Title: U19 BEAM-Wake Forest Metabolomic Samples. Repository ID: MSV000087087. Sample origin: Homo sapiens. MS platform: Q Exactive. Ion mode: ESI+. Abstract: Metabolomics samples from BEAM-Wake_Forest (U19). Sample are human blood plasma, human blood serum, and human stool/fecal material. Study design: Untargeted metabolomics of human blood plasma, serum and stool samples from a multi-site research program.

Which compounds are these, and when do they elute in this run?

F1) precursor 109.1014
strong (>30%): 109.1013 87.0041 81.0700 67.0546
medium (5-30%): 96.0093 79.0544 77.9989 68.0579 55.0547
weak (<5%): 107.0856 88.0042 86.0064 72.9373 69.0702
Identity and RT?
Composition C8H13+; not identified further. Possibly formed in the source. Elutes at 169 s.
Fragment ions: 55.0547: C4H7+; 67.0546: C5H7+; 79.0544: C6H7+; 81.0700: C6H9+; 109.1013: C8H13+ precursor

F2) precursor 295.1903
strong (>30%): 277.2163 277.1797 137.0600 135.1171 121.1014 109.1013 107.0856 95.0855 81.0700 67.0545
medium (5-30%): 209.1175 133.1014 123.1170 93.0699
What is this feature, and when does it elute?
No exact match. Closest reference: FA 18:2;O3 ([M+H-2H2O]+ 293.2111), shifted by +1.9793 (+O -CH2). That gives C17H27O4+. The scaffold is a hypothesis. Elutes at 263 s.
Fragment ions: 67.0545: C5H7+; 81.0700: C6H9+; 93.0699: C7H9+; 95.0855: C7H11+; 107.0856: C8H11+; 109.1013: C8H13+; 121.1014: C9H13+; 123.1170: C9H15+; 133.1014: C10H13+; 135.1171: C10H15+; 137.0600: C8H9O2+; 277.1797: C17H25O3+

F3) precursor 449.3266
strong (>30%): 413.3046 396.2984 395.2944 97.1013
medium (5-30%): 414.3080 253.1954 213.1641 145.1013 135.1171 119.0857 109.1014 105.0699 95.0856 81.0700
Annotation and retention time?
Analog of trihydroxycholestanoic acid (CC(CCCC(C)C1CCC2C3C(O)CC4CC(O)CCC4(C)C3CC(O)C12C)C(=O)O); mass difference -2.0157, -H2. So [M+H]+ of C27H44O5. Treat the relationship as a lead only. Elutes at 283 s.
Fragment ions: 81.0700: C6H9+; 95.0856: C7H11+; 97.1013: C7H13+; 105.0699: C8H9+; 109.1014: C8H13+; 119.0857: C9H11+; 135.1171: C10H15+; 145.1013: C11H13+; 213.1641: C16H21+; 395.2944: C27H39O2+; 413.3046: C27H41O3+

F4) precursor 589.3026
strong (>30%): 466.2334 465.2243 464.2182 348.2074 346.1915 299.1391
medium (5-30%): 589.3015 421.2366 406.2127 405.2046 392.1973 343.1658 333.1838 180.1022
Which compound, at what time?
Likely formula C33H40N4O6 ([M+H]+, ion C33H41N4O6+). Elutes at 227 s.
Fragment ions: 180.1022: C10H14NO2+; 299.1391: C17H19N2O3+; 333.1838: C21H23N3O+•; 343.1658: C19H23N2O4+; 346.1915: C22H24N3O+; 348.2074: C22H26N3O+; 392.1973: C23H26N3O3+; 405.2046: C24H27N3O3+•; 406.2127: C24H28N3O3+; 464.2182: C26H30N3O5+; 466.2334: C26H32N3O5+; 589.3015: C33H41N4O6+ precursor

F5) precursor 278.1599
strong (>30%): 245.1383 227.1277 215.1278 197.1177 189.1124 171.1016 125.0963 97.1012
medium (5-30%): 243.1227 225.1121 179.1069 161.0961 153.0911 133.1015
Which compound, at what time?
Likely formula C12H20O6 ([M+NH4]+, ion C12H24NO6+). Elutes at 173 s.
Fragment ions: 97.1012: C7H13+; 125.0963: C8H13O+; 133.1015: C10H13+; 153.0911: C9H13O2+; 161.0961: C11H13O+; 171.1016: C9H15O3+; 179.1069: C11H15O2+; 189.1124: C9H17O4+; 197.1177: C11H17O3+; 215.1278: C11H19O4+; 225.1121: C12H17O4+; 243.1227: C12H19O5+
Structure candidates for C12H20O6 [M+NH4]+, most likely first: 0.14 O=C(O)CCCCCCCC(=O)CC(O)C(=O)O (in silico); 0.09 8-[(2S,4S)-2,4-dihydroxy-3-oxooxolan-2-yl]octanoic acid, O=C(O)CCCCCCCC1(O)OCC(O)C1=O; 0.77 not listed

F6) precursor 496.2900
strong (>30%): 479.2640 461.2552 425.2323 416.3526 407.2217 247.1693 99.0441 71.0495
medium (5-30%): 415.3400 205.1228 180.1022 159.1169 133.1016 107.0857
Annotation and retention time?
Composition C26H42NO8+; not identified further. Elutes at 212 s.
Fragment ions: 71.0495: C4H7O+; 99.0441: C5H7O2+; 107.0857: C8H11+; 133.1016: C10H13+; 159.1169: C12H15+; 180.1022: C10H14NO2+; 205.1228: C13H17O2+; 247.1693: C16H23O2+; 407.2217: C26H31O4+; 425.2323: C26H33O5+; 461.2552: C26H37O7+; 479.2640: C26H39O8+

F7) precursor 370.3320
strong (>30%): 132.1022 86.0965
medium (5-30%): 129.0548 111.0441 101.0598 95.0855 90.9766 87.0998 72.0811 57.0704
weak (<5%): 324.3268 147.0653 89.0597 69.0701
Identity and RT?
Likely formula C22H43NO3 ([M+H]+, ion C22H44NO3+). Class: Carboxylic acids and derivatives. Elutes at 412 s.
Fragment ions: 57.0704: C4H9+; 69.0701: C5H9+; 72.0811: C4H10N+; 86.0965: C5H12N+; 95.0855: C7H11+; 101.0598: C5H9O2+; 111.0441: C6H7O2+; 129.0548: C6H9O3+; 132.1022: C6H14NO2+; 324.3268: C21H42NO+
Structure candidates for C22H43NO3 [M+H]+, most likely first: 0.30 Leu-C16:0, CCCCCCCCCCCCCCCC(=O)NC(CC(C)C)C(=O)O; 0.09 N-Palmitoyl isoleucine, CCCCCCCCCCCCCCCC(=O)NC(C(=O)O)C(C)CC; 0.61 not listed

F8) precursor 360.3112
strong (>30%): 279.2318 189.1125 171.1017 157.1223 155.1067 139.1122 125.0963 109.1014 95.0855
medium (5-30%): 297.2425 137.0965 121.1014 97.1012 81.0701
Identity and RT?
Likely formula C20H38O4 ([M+NH4]+, ion C20H42NO4+). Elutes at 287 s.
Fragment ions: 81.0701: C6H9+; 95.0855: C7H11+; 97.1012: C7H13+; 109.1014: C8H13+; 121.1014: C9H13+; 125.0963: C8H13O+; 137.0965: C9H13O+; 139.1122: C9H15O+; 155.1067: C9H15O2+; 157.1223: C9H17O2+; 171.1017: C9H15O3+; 189.1125: C9H17O4+; 279.2318: C18H31O2+; 297.2425: C18H33O3+

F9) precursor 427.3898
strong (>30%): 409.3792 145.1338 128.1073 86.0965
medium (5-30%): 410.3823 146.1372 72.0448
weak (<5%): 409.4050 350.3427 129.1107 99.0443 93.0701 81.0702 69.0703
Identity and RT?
Likely formula C25H50N2O3 ([M+H]+, ion C25H51N2O3+). Elutes at 321 s.
Fragment ions: 72.0448: C3H6NO+; 86.0965: C5H12N+; 128.1073: C7H14NO+; 145.1338: C7H17N2O+; 350.3427: C23H44NO+; 409.3792: C25H49N2O2+
Structure candidates for C25H50N2O3 [M+H]+, most likely first: 0.13 CCCCCCC(O)CCCCCCCCCCC(=O)NCCCCCNC(C)=O (in silico); 0.87 not listed

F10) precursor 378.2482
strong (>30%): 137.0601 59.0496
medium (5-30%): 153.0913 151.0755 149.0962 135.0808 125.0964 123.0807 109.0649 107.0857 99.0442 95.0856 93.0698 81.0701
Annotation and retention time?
Likely formula C18H32O7 ([M+NH4]+, ion C18H36NO7+). Elutes at 201 s.
Fragment ions: 59.0496: C3H7O+; 81.0701: C6H9+; 93.0698: C7H9+; 95.0856: C7H11+; 99.0442: C5H7O2+; 107.0857: C8H11+; 109.0649: C7H9O+; 123.0807: C8H11O+; 125.0964: C8H13O+; 135.0808: C9H11O+; 137.0601: C8H9O2+; 149.0962: C10H13O+; 151.0755: C9H11O2+; 153.0913: C9H13O2+

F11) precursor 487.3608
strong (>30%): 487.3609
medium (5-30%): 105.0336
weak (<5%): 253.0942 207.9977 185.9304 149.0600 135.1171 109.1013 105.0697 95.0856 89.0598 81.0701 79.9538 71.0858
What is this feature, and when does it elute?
Likely formula C25H52O7 ([M+Na]+, ion C25H52NaO7+). Class: Organooxygen compounds. Another ion of the same compound would help confirm this. Elutes at 362 s.
Fragment ions: 71.0858: C5H11+; 81.0701: C6H9+; 95.0856: C7H11+; 105.0336: C7H5O+; 105.0697: C8H9+; 109.1013: C8H13+; 135.1171: C10H15+; 149.0600: C9H9O2+; 487.3609: C25H52NaO7+ precursor

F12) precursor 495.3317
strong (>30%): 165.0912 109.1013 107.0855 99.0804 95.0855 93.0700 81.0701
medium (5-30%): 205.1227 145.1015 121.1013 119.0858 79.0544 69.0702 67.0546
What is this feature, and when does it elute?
Composition C28H47O7+; not identified further. Elutes at 274 s.
Fragment ions: 67.0546: C5H7+; 69.0702: C5H9+; 79.0544: C6H7+; 81.0701: C6H9+; 93.0700: C7H9+; 95.0855: C7H11+; 99.0804: C6H11O+; 107.0855: C8H11+; 109.1013: C8H13+; 119.0858: C9H11+; 121.1013: C9H13+; 145.1015: C11H13+; 165.0912: C10H13O2+; 205.1227: C13H17O2+

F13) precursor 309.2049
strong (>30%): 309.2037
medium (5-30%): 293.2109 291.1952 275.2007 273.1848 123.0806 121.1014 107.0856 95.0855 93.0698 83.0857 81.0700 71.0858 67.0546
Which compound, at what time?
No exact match. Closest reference: FA 18:3;O2 ([M+H-H2O]+ 293.2111), shifted by +15.9949 (+O). Ion formula C18H29O4+. The formula is firmer than the structure. Elutes at 255 s.
Fragment ions: 67.0546: C5H7+; 71.0858: C5H11+; 81.0700: C6H9+; 83.0857: C6H11+; 93.0698: C7H9+; 95.0855: C7H11+; 107.0856: C8H11+; 121.1014: C9H13+; 123.0806: C8H11O+; 291.1952: C18H27O3+; 309.2037: C18H29O4+ precursor

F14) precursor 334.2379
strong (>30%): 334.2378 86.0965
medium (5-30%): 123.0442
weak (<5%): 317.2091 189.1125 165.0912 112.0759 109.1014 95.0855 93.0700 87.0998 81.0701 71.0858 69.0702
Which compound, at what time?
Likely formula C20H31NO3 ([M+H]+, ion C20H32NO3+). Elutes at 284 s.
Fragment ions: 86.0965: C5H12N+; 123.0442: C7H7O2+; 334.2378: C20H32NO3+ precursor
Structure candidates for C20H31NO3 [M+H]+, most likely first: 0.22 O=C(CCCCCCCCc1ccc(O)c(O)c1)N1CCCCC1 (in silico); 0.78 not listed

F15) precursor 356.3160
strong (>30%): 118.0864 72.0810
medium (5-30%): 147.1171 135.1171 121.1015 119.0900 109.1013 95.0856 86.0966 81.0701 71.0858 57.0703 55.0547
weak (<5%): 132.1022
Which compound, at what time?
Likely formula C21H41NO3 ([M+H]+, ion C21H42NO3+). Elutes at 402 s.
Fragment ions: 55.0547: C4H7+; 57.0703: C4H9+; 71.0858: C5H11+; 72.0810: C4H10N+; 81.0701: C6H9+; 86.0966: C5H12N+; 95.0856: C7H11+; 109.1013: C8H13+; 118.0864: C5H12NO2+; 121.1015: C9H13+; 132.1022: C6H14NO2+; 135.1171: C10H15+; 147.1171: C11H15+
Structure candidates for C21H41NO3 [M+H]+, most likely first: 0.19 N-Palmitoyl valine, CCCCCCCCCCCCCCCC(=O)NC(C(=O)O)C(C)C; 0.03 2-(hexadecanoylamino)pentanoic acid, CCCCCCCCCCCCCCCC(=O)NC(CCC)C(=O)O; 0.78 not listed

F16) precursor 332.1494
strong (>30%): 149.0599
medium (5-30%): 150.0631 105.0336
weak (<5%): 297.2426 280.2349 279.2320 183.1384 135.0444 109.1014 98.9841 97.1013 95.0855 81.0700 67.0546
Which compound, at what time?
Composition C18H22NO5+; not identified further. Elutes at 324 s.
Fragment ions: 105.0336: C7H5O+; 149.0599: C9H9O2+

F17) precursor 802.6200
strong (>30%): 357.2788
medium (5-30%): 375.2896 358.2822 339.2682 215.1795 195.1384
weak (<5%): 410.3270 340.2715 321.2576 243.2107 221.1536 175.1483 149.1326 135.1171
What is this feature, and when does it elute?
Composition C48H84NO8+; not identified further. Another ion of the same compound would help confirm this. Elutes at 297 s.
Fragment ions: 135.1171: C10H15+; 175.1483: C13H19+; 195.1384: C12H19O2+; 215.1795: C16H23+; 243.2107: C18H27+; 321.2576: C24H33+; 339.2682: C24H35O+; 357.2788: C24H37O2+; 375.2896: C24H39O3+; 410.3270: C24H44NO4+

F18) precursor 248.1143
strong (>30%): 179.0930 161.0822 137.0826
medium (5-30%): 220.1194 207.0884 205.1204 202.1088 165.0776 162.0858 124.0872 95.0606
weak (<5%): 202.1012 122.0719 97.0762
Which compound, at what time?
Ion formula probably C11H14N5O2+. Elutes at 473 s.
Fragment ions: 95.0606: C5H7N2+; 124.0872: C6H10N3+; 137.0826: C6H9N4+; 161.0822: C8H9N4+; 165.0776: C7H9N4O+; 179.0930: C8H11N4O+; 202.1088: C10H12N5+; 207.0884: C9H11N4O2+; 220.1194: C10H14N5O+

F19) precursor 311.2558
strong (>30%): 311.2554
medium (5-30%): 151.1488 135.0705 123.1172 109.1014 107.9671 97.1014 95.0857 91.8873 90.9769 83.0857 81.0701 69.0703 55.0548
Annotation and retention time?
Likely formula C17H36O3 ([M+Na]+, ion C17H36NaO3+). Another ion of the same compound would help confirm this. Elutes at 386 s.
Fragment ions: 55.0548: C4H7+; 69.0703: C5H9+; 81.0701: C6H9+; 83.0857: C6H11+; 95.0857: C7H11+; 97.1014: C7H13+; 109.1014: C8H13+; 123.1172: C9H15+; 151.1488: C11H19+; 311.2554: C17H36NaO3+ precursor

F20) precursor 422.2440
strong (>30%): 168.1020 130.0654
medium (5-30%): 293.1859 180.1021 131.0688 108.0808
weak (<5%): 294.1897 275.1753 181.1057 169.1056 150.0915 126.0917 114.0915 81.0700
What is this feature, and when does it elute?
Likely formula C25H31N3O3 ([M+H]+, ion C25H32N3O3+). Elutes at 254 s.
Fragment ions: 108.0808: C7H10N+; 130.0654: C9H8N+; 150.0915: C9H12NO+; 168.1020: C9H14NO2+; 180.1021: C10H14NO2+; 275.1753: C16H23N2O2+; 293.1859: C16H25N2O3+

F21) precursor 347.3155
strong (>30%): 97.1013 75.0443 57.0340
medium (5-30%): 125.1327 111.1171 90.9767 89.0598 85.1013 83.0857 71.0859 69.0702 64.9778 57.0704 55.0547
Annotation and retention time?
Likely formula C20H42O4 ([M+H]+, ion C20H43O4+). Elutes at 391 s.
Fragment ions: 55.0547: C4H7+; 57.0340: C3H5O+; 57.0704: C4H9+; 69.0702: C5H9+; 71.0859: C5H11+; 75.0443: C3H7O2+; 83.0857: C6H11+; 85.1013: C6H13+; 97.1013: C7H13+; 111.1171: C8H15+; 125.1327: C9H17+
Structure candidates for C20H42O4 [M+H]+, most likely first: 0.05 3-(2-hydroxyheptadecoxy)propane-1,2-diol, CCCCCCCCCCCCCCCC(O)COCC(O)CO; 0.05 1-O-(2R-methoxy-hexadecyl)-glycerol, CCCCCCCCCCCCCCC(COCC(O)CO)OC; 0.90 not listed

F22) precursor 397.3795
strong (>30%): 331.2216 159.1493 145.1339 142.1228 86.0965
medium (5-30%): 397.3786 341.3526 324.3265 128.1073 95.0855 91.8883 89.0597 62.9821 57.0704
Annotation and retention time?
Likely formula C24H48N2O2 ([M+H]+, ion C24H49N2O2+). Elutes at 388 s.
Fragment ions: 57.0704: C4H9+; 86.0965: C5H12N+; 95.0855: C7H11+; 128.1073: C7H14NO+; 142.1228: C8H16NO+; 145.1339: C7H17N2O+; 159.1493: C8H19N2O+; 324.3265: C21H42NO+; 341.3526: C21H45N2O+; 397.3786: C24H49N2O2+ precursor
Structure candidates for C24H48N2O2 [M+H]+, most likely first: 0.13 CCCCCCCCCCCCCCCC(=O)NCCCCCNC(=O)CC (in silico); 0.87 not listed

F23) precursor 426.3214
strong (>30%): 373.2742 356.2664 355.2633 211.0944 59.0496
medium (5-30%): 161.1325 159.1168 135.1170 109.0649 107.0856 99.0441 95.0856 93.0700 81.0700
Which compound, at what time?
Likely formula C24H40O5 ([M+NH4]+, ion C24H44NO5+). Elutes at 230 s.
Fragment ions: 59.0496: C3H7O+; 81.0700: C6H9+; 93.0700: C7H9+; 95.0856: C7H11+; 99.0441: C5H7O2+; 107.0856: C8H11+; 109.0649: C7H9O+; 135.1170: C10H15+; 159.1168: C12H15+; 161.1325: C12H17+; 355.2633: C24H35O2+; 373.2742: C24H37O3+
Structure candidates for C24H40O5 [M+NH4]+, most likely first: 0.05 avicholic acid, CC(CCC(=O)O)C1C(O)CC2C3C(O)CC4CC(O)CCC4(C)C3CCC21C; 0.04 3beta,5alpha,6beta-Trihydroxycholan-24-oic Acid, CC(CCC(=O)O)C1CCC2C3CC(O)C4(O)CC(O)CCC4(C)C3CCC12C; 0.04 6a,12a-Dihydroxylithocholic acid, CC(CCC(=O)O)C1CCC2C3CC(O)C4CC(O)CCC4(C)C3CC(O)C12C; 0.04 cholic acid, CC(CCC(=O)O)C1CCC2C3C(O)CC4CC(O)CCC4(C)C3CC(O)C12C; 0.03 CC(CCC(=O)O)C1C(O)CC2C3C(O)CC4CCCCC4(C)C3CC(O)C21C; 0.80 not listed

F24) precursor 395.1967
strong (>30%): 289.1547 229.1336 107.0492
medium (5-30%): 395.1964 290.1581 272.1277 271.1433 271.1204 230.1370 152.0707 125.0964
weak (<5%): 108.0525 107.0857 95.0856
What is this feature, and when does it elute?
Likely formula C23H26N2O4 ([M+H]+, ion C23H27N2O4+). Elutes at 243 s.
Fragment ions: 107.0492: C7H7O+; 125.0964: C8H13O+; 152.0707: C8H10NO2+; 229.1336: C14H17N2O+; 271.1204: C16H17NO3+•; 272.1277: C16H18NO3+; 289.1547: C16H21N2O3+; 395.1964: C23H27N2O4+ precursor

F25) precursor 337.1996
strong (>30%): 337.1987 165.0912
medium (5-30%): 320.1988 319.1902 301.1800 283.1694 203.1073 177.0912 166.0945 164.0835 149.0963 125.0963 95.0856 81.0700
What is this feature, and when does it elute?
Likely formula C19H28O5 ([M+H]+, ion C19H29O5+). Elutes at 258 s.
Fragment ions: 81.0700: C6H9+; 95.0856: C7H11+; 125.0963: C8H13O+; 149.0963: C10H13O+; 165.0912: C10H13O2+; 177.0912: C11H13O2+; 203.1073: C13H15O2+; 283.1694: C19H23O2+; 301.1800: C19H25O3+; 319.1902: C19H27O4+; 320.1988: C19H28O4+•; 337.1987: C19H29O5+ precursor

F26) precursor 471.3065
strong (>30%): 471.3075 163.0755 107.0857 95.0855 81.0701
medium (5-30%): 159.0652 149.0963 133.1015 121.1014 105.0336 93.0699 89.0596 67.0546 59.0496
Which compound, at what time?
Composition C27H44NaO5+; not identified further. Another ion of the same compound would help confirm this. Elutes at 284 s.
Fragment ions: 59.0496: C3H7O+; 67.0546: C5H7+; 81.0701: C6H9+; 93.0699: C7H9+; 95.0855: C7H11+; 105.0336: C7H5O+; 107.0857: C8H11+; 121.1014: C9H13+; 133.1015: C10H13+; 149.0963: C10H13O+; 159.0652: C7H11O4+; 163.0755: C10H11O2+; 471.3075: C27H44NaO5+ precursor

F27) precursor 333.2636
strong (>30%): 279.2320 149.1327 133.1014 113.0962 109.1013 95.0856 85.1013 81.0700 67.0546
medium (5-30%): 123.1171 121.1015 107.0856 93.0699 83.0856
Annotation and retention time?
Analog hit: FA 18:1;O2 | [M+H]+ | delta +18.0106 | +H2O. Ion formula C18H37O5+. Likely change: water added: a hydrated form, or a less dehydrated ion of the same compound. The link is tentative. Elutes at 238 s.
Fragment ions: 67.0546: C5H7+; 81.0700: C6H9+; 83.0856: C6H11+; 85.1013: C6H13+; 93.0699: C7H9+; 95.0856: C7H11+; 107.0856: C8H11+; 109.1013: C8H13+; 113.0962: C7H13O+; 121.1015: C9H13+; 123.1171: C9H15+; 133.1014: C10H13+; 149.1327: C11H17+; 279.2320: C18H31O2+

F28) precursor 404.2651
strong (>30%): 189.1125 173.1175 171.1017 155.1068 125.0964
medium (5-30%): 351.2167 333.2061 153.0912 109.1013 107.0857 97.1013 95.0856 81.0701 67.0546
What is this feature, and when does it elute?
Likely formula C20H34O7 ([M+NH4]+, ion C20H38NO7+). Elutes at 242 s.
Fragment ions: 67.0546: C5H7+; 81.0701: C6H9+; 95.0856: C7H11+; 97.1013: C7H13+; 107.0857: C8H11+; 109.1013: C8H13+; 125.0964: C8H13O+; 153.0912: C9H13O2+; 155.1068: C9H15O2+; 171.1017: C9H15O3+; 173.1175: C9H17O3+; 189.1125: C9H17O4+; 333.2061: C20H29O4+; 351.2167: C20H31O5+

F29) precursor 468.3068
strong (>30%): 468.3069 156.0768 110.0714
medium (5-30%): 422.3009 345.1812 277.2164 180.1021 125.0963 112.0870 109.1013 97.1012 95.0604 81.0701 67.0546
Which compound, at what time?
Likely formula C24H41N3O6 ([M+H]+, ion C24H42N3O6+). Elutes at 199 s.
Fragment ions: 67.0546: C5H7+; 81.0701: C6H9+; 95.0604: C5H7N2+; 97.1012: C7H13+; 109.1013: C8H13+; 110.0714: C5H8N3+; 112.0870: C5H10N3+; 125.0963: C8H13O+; 156.0768: C6H10N3O2+; 180.1021: C10H14NO2+; 277.2164: C18H29O2+; 422.3009: C23H40N3O4+; 468.3069: C24H42N3O6+ precursor

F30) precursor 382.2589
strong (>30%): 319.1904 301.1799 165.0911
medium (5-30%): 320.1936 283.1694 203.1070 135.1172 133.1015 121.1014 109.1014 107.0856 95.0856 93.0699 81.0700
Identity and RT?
Likely formula C21H32O5 ([M+NH4]+, ion C21H36NO5+). Elutes at 258 s.
Fragment ions: 81.0700: C6H9+; 93.0699: C7H9+; 95.0856: C7H11+; 107.0856: C8H11+; 109.1014: C8H13+; 121.1014: C9H13+; 133.1015: C10H13+; 135.1172: C10H15+; 165.0911: C10H13O2+; 203.1070: C13H15O2+; 283.1694: C19H23O2+; 301.1799: C19H25O3+; 319.1904: C19H27O4+
